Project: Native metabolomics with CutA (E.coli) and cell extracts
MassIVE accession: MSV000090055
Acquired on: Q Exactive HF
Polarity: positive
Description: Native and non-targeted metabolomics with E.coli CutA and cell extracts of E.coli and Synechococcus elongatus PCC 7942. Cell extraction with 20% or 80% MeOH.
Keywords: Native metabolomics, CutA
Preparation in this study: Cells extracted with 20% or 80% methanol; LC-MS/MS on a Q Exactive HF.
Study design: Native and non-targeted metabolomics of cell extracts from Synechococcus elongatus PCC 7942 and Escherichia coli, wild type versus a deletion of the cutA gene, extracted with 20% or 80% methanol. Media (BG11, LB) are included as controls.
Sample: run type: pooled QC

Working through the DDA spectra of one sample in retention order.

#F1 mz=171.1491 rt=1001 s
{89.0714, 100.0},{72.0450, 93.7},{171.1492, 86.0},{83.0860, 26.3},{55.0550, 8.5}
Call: C9H19N2O+; most likely C9H18N2O as [M+H]+. No structure assigned.
Structure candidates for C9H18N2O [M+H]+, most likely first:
3-Cyclohexyl-1,1-dimethylurea, CN(C)C(=O)NC1CCCCC1, p=28%
none of these, p=72%
Peaks:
55.0550 = C4H7+
72.0450 = C3H6NO+ loss of C6H13N
83.0860 = C6H11+ loss of C3H8N2O
89.0714 = C3H9N2O+ loss of C6H10
171.1492 = C9H19N2O+ (precursor)

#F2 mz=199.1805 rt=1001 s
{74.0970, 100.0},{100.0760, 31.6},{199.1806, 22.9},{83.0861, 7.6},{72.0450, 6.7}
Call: C11H23N2O+; most likely C11H22N2O as [M+H]+. No structure assigned. Class: Organic carbonic acids and derivatives.
Structure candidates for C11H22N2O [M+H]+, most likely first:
3-cyclohexyl-1,1-diethylurea, CCN(CC)C(=O)NC1CCCCC1, p=20%
none of these, p=80%
Peaks:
72.0450 = C3H6NO+
74.0970 = C4H12N+
83.0861 = C6H11+
100.0760 = C5H10NO+ loss of C6H13N
199.1806 = C11H23N2O+ (precursor)

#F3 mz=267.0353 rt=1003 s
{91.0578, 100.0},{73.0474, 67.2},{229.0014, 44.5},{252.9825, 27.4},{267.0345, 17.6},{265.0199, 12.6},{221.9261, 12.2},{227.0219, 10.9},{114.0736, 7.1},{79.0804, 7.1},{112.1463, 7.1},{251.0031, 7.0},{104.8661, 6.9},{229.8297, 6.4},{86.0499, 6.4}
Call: Unknown.

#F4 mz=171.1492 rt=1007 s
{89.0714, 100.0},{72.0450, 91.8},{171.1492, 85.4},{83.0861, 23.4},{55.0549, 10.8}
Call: C9H19N2O+; most likely C9H18N2O as [M+H]+. No structure assigned.
Structure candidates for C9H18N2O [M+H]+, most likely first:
3-Cyclohexyl-1,1-dimethylurea, CN(C)C(=O)NC1CCCCC1, p=28%
none of these, p=72%
Peaks:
55.0549 = C4H7+
72.0450 = C3H6NO+ loss of C6H13N
83.0861 = C6H11+ loss of C3H8N2O
89.0714 = C3H9N2O+ loss of C6H10
171.1492 = C9H19N2O+ (precursor)

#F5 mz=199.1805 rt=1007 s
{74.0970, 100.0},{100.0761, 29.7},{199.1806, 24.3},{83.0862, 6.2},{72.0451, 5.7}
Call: C11H23N2O+; most likely C11H22N2O as [M+H]+. No structure assigned. Class: Organic carbonic acids and derivatives.
Structure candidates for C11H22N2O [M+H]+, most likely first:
3-cyclohexyl-1,1-diethylurea, CCN(CC)C(=O)NC1CCCCC1, p=20%
none of these, p=80%
Peaks:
72.0451 = C3H6NO+
74.0970 = C4H12N+
83.0862 = C6H11+
100.0761 = C5H10NO+ loss of C6H13N
199.1806 = C11H23N2O+ (precursor)

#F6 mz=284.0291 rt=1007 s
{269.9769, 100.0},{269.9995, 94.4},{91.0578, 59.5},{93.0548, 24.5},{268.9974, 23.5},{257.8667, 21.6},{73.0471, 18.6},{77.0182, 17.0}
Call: Not annotated.

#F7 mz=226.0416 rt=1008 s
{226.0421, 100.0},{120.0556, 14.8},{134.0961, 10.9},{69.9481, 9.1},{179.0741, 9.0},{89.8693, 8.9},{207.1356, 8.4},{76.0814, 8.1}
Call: Unassigned.

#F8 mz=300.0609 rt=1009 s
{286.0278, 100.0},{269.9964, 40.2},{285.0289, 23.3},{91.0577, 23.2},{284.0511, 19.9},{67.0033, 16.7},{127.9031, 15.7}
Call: No annotation.

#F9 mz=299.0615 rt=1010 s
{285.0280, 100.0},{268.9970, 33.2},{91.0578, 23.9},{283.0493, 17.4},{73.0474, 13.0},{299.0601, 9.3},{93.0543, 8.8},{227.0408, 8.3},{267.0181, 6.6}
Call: Not annotated.

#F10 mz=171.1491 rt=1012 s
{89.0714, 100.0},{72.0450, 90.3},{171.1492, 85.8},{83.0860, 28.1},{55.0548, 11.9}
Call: C9H19N2O+; most likely C9H18N2O as [M+H]+. No structure assigned.
Structure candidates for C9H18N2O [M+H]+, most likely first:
3-Cyclohexyl-1,1-dimethylurea, CN(C)C(=O)NC1CCCCC1, p=28%
none of these, p=72%
Peaks:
55.0548 = C4H7+
72.0450 = C3H6NO+ loss of C6H13N
83.0860 = C6H11+ loss of C3H8N2O
89.0714 = C3H9N2O+ loss of C6H10
171.1492 = C9H19N2O+ (precursor)

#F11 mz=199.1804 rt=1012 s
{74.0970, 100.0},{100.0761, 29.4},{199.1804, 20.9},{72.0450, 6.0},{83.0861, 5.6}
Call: C11H23N2O+; most likely C11H22N2O as [M+H]+. No structure assigned. Class: Organic carbonic acids and derivatives.
Structure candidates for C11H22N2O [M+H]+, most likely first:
3-cyclohexyl-1,1-diethylurea, CCN(CC)C(=O)NC1CCCCC1, p=20%
none of these, p=80%
Peaks:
72.0450 = C3H6NO+
74.0970 = C4H12N+
83.0861 = C6H11+
100.0761 = C5H10NO+ loss of C6H13N
199.1804 = C11H23N2O+ (precursor)

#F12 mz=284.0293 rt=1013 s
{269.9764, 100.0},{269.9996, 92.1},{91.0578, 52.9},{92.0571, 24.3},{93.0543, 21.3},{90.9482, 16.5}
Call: No confident match or formula.
